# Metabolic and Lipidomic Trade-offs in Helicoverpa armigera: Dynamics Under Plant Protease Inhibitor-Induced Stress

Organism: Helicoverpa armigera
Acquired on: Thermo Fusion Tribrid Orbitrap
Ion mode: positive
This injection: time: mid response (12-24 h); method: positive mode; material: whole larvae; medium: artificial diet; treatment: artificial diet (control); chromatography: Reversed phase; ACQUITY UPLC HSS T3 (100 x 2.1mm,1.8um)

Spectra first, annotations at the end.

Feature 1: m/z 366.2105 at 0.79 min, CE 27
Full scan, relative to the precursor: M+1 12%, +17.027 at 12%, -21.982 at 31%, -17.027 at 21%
very strong, >70%: 169.1213 [C10H17O2+]. strong, 30-70%: 141.1266 [C9H17O+]. medium, 10-30%: 223.1538 [C10H23O5+]. weak, <10%: 110.0710,133.1005 [C10H13+],151.1108 [C10H15O+],251.1489.
Feature 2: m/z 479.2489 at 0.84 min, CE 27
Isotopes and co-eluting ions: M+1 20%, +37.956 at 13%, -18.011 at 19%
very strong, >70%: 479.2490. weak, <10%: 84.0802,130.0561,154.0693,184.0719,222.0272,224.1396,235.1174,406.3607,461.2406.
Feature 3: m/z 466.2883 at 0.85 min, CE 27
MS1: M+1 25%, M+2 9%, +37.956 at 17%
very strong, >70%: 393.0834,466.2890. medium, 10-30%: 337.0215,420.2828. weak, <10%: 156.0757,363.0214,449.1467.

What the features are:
1 (366.2105): The ion is C14H33NNaO8+. Another ion of the same compound would help confirm this. Confidence 0.97.
2 (479.2489): No annotation.
3 (466.2883): No confident match or formula.
